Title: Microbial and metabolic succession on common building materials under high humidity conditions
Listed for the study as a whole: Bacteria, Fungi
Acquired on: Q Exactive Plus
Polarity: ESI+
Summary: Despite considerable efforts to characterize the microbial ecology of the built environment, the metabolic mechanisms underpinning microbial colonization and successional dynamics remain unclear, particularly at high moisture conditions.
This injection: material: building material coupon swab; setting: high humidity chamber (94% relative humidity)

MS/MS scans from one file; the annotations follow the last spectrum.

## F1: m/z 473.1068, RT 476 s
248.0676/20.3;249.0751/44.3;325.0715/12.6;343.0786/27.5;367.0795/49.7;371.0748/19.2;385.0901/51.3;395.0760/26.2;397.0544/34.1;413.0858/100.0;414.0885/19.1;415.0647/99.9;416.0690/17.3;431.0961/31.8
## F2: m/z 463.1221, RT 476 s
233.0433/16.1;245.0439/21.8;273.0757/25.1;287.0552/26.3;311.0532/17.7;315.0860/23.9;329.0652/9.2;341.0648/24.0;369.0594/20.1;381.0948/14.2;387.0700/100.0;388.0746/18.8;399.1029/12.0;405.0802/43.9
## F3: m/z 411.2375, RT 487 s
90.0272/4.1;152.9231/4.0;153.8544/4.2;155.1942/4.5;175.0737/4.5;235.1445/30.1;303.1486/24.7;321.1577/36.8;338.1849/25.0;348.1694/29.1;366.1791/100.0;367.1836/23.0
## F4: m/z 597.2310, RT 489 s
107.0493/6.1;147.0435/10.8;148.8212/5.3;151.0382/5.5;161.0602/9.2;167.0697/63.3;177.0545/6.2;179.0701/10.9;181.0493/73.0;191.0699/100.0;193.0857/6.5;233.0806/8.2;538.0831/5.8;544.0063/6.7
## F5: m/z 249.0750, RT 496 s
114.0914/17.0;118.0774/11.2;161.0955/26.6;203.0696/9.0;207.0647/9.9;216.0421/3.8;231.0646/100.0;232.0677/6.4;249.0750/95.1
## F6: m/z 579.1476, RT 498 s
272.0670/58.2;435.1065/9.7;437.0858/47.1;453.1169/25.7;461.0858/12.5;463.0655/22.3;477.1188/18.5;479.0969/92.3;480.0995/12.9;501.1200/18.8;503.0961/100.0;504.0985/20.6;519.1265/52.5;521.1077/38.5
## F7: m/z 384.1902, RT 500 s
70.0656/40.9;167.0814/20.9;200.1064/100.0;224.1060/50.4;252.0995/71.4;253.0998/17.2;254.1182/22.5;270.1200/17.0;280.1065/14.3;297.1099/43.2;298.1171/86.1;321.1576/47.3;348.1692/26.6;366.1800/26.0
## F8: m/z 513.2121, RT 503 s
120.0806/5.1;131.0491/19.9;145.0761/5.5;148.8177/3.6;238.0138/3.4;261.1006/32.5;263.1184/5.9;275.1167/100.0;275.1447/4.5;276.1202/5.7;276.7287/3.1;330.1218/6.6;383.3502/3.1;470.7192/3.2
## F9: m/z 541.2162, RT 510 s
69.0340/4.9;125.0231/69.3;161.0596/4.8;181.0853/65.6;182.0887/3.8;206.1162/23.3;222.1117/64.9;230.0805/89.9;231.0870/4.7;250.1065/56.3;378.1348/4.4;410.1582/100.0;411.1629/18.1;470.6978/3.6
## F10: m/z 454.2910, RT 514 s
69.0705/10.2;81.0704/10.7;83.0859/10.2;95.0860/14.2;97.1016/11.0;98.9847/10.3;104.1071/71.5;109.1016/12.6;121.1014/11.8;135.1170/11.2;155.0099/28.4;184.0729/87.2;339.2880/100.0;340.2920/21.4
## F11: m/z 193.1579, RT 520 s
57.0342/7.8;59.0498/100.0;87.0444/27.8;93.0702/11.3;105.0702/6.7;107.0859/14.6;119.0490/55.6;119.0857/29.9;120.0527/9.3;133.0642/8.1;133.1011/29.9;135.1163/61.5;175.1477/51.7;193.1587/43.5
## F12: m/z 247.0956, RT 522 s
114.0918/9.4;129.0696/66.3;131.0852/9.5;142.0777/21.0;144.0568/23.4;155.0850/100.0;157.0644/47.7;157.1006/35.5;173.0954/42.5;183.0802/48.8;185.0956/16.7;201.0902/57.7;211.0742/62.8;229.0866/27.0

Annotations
F1 (473.1068): C23H21O11+; most likely C23H20O11 as [M+H]+. No structure assigned.
Annotated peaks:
248.0676 = C13H12O5+•
249.0751 = C13H13O5+
325.0715 = C18H13O6+
367.0795 = C20H15O7+
371.0748 = C19H15O8+
385.0901 = C20H17O8+ (loss of C3H4O3)
395.0760 = C21H15O8+ (loss of C2H6O3)
397.0544 = C20H13O9+ (loss of C3H8O2)
413.0858 = C21H17O9+ (loss of C2H4O2)
415.0647 = C20H15O10+ (loss of C3H6O)
431.0961 = C21H19O10+ (loss of C2H2O)
F2 (463.1221): Ion formula C22H23O11+; adduct and structure open. Confidence 1.00.
Annotated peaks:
233.0433 = C12H9O5+
245.0439 = C13H9O5+
273.0757 = C15H13O5+
287.0552 = C15H11O6+
315.0860 = C17H15O6+
329.0652 = C17H13O7+
341.0648 = C18H13O7+
369.0594 = C19H13O8+ (loss of C3H10O3)
381.0948 = C21H17O7+ (loss of CH6O4)
387.0700 = C19H15O9+ (loss of C3H8O2)
405.0802 = C19H17O10+ (loss of C3H6O)
F3 (411.2375): Not annotated.
F4 (597.2310): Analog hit: HDPP-syringaresinol | COc1cc(C(=O)C(CO)Oc2c(OC)cc(C3OCC4C(c5cc(OC)c(O)c(OC)c5)OCC34)cc2OC)cc(OC)c1O | [M+H]+ | delta -46.0055 | -CH2O2. (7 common, 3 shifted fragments) Ion C32H37O11+, neutral C32H36O11. The link is tentative.
Annotated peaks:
107.0493 = C7H7O+
151.0382 = C8H7O3+
161.0602 = C10H9O2+
167.0697 = C9H11O3+
179.0701 = C10H11O3+
181.0493 = C9H9O4+
191.0699 = C11H11O3+
193.0857 = C11H13O3+
233.0806 = C13H13O4+
F5 (249.0750): C13H13O5+; most likely C13H12O5 as [M+H]+. No structure assigned. Confidence 0.97.
Annotated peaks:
118.0774 = C9H10+•
161.0955 = C11H13O+ (loss of C2O4)
203.0696 = C12H11O3+ (loss of CH2O2)
207.0647 = C11H11O4+ (loss of C2H2O)
231.0646 = C13H11O4+ (loss of H2O)
249.0750 = C13H13O5+ (precursor)
F6 (579.1476): Ion formula C30H27O12+; adduct and structure open. Likely class: Naphthopyrans.
Annotated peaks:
272.0670 = C15H12O5+•
435.1065 = C24H19O8+
437.0858 = C23H17O9+
453.1169 = C24H21O9+
461.0858 = C25H17O9+
463.0655 = C24H15O10+
477.1188 = C26H21O9+
479.0969 = C25H19O10+
503.0961 = C27H19O10+ (loss of C3H8O2)
519.1265 = C28H23O10+ (loss of C2H4O2)
521.1077 = C27H21O11+ (loss of C3H6O)
F7 (384.1902): C21H26N3O4+; most likely C21H25N3O4 as [M+H]+. No structure assigned. Confidence 0.97.
Annotated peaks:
70.0656 = C4H8N+
167.0814 = C8H11N2O2+
200.1064 = C13H14NO+
224.1060 = C15H14NO+
253.0998 = C20H13+
254.1182 = C16H16NO2+
280.1065 = C16H14N3O2+
297.1099 = C16H15N3O3+•
298.1171 = C16H16N3O3+ (loss of C5H10O)
348.1692 = C21H22N3O2+ (loss of 2 H2O)
366.1800 = C21H24N3O3+ (loss of H2O)
F8 (513.2121): C29H29N4O5+; most likely C29H28N4O5 as [M+H]+. No structure assigned. Likely class: Carboxylic acids and derivatives.
Annotated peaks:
120.0806 = C8H10N+
131.0491 = C9H7O+
145.0761 = C9H9N2+
263.1184 = C17H15N2O+
275.1167 = C18H15N2O+
F9 (541.2162): Ion formula C28H33N2O9+; adduct and structure open. Confidence 0.95.
Annotated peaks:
69.0340 = C4H5O+
125.0231 = C6H5O3+
161.0596 = C10H9O2+
181.0853 = C10H13O3+
222.1117 = C12H16NO3+
230.0805 = C13H12NO3+
231.0870 = C10H15O6+
250.1065 = C13H16NO4+
378.1348 = C22H20NO5+
410.1582 = C23H24NO6+
F10 (454.2910): Level 3: LPC 13:0 | C21H44NO7P | [M+H]+.
Annotated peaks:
69.0705 = C5H9+
81.0704 = C6H9+
83.0859 = C6H11+
95.0860 = C7H11+
97.1016 = C7H13+
98.9847 = H4O4P+
104.1071 = C5H14NO+
109.1016 = C8H13+
121.1014 = C9H13+
135.1170 = C10H15+
155.0099 = C3H8O5P+
184.0729 = C5H15NO4P+
F11 (193.1579): Ion formula C13H21O+; adduct and structure open. Possibly formed in the source.
Annotated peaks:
57.0342 = C3H5O+
59.0498 = C3H7O+
93.0702 = C7H9+
105.0702 = C8H9+ (loss of C5H12O)
107.0859 = C8H11+ (loss of C5H10O)
119.0857 = C9H11+ (loss of C4H10O)
133.1011 = C10H13+ (loss of C3H8O)
135.1163 = C10H15+ (loss of C3H6O)
175.1477 = C13H19+ (loss of H2O)
193.1587 = C13H21O+ (precursor)
F12 (247.0956): Ion formula C14H15O4+; adduct and structure open. Confidence 1.00.
Annotated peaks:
129.0696 = C10H9+
131.0852 = C10H11+
142.0777 = C11H10+•
144.0568 = C10H8O+•
155.0850 = C12H11+ (loss of C2H4O4)
157.0644 = C11H9O+ (loss of C3H6O3)
157.1006 = C12H13+ (loss of C2H2O4)
173.0954 = C12H13O+ (loss of C2H2O3)
183.0802 = C13H11O+ (loss of CH2O2 + H2O)
185.0956 = C13H13O+ (loss of CH2O3)
201.0902 = C13H13O2+ (loss of CH2O2)
229.0866 = C14H13O3+ (loss of H2O)
